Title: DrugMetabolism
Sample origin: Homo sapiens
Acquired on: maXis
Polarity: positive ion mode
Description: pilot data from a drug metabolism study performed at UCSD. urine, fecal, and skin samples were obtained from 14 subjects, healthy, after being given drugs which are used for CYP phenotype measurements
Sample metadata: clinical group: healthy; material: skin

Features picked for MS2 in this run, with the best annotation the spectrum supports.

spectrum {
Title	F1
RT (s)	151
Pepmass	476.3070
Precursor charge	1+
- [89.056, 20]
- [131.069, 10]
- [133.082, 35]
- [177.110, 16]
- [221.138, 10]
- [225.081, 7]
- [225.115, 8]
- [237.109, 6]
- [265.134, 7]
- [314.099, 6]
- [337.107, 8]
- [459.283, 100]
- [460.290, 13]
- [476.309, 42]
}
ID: [M+NH4]+ of C20H42O11: decaethylene glycol, OCCOCCOCCOCCOCCOCCOCCOCCOCCOCCO. Confidence 0.93.
Candidates for C20H42O11 [M+NH4]+, with the chance of each: 0.93 decaethylene glycol, OCCOCCOCCOCCOCCOCCOCCOCCOCCOCCO; 0.07 other
Fragment ions: 476.309 C20H46NO11+ precursor; 459.283 C20H43O11+ (loss of NH3); 237.109 C13H17O4+; 221.138 C10H21O5+ (piece *CCOCCOCCOCCOCCO); 177.110 C8H17O4+ (piece *CCOCCOCCOCCO); 131.069 C6H11O3+

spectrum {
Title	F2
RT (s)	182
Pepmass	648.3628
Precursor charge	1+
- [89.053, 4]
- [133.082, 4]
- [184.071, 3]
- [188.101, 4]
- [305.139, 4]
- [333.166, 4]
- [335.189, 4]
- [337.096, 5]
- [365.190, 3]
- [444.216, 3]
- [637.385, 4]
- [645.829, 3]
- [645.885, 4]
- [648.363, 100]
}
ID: Precursor ion composition C35H55NO8P+; no structure assigned.
Fragment ions: 648.363 C35H55NO8P+ precursor; 444.216 C21H35NO7P+; 184.071 C5H15NO4P+

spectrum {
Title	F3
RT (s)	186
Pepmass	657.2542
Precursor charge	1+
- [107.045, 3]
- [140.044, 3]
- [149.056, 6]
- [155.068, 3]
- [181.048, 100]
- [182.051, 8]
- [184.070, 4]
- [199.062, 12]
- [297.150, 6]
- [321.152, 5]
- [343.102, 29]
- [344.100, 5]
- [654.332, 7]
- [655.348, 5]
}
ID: Likely formula C34H40O13 ([M+H]+, ion C34H41O13+). Confidence 0.80.
Candidates for C34H40O13 [M+H]+, with the chance of each: 0.12 COc1cc(C(=O)OCC2OC(OC(CCc3ccc(O)cc3)CC(=O)CCc3ccc(O)cc3)C(O)C(O)C2O)cc(OC)c1O (in silico); 0.88 other
Fragment ions: 343.102 C15H19O9+; 321.152 C14H25O8+; 181.048 C9H9O4+

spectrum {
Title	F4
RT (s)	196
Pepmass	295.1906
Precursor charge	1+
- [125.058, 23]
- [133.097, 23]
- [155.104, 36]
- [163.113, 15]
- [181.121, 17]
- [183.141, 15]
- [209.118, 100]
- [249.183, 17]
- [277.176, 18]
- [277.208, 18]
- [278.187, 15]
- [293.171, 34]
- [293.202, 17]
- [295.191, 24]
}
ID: Composition C17H27O4+; not identified further. Confidence 0.92.
Fragment ions: 295.191 C17H27O4+ precursor; 277.176 C17H25O3+ (loss of H2O); 249.183 C16H25O2+ (loss of CH2O2); 209.118 C12H17O3+ (loss of C5H10O); 181.121 C11H17O2+ (loss of C6H10O2); 155.104 C9H15O2+ (loss of C8H12O2); 125.058 C7H9O2+ (loss of C10H18O2)
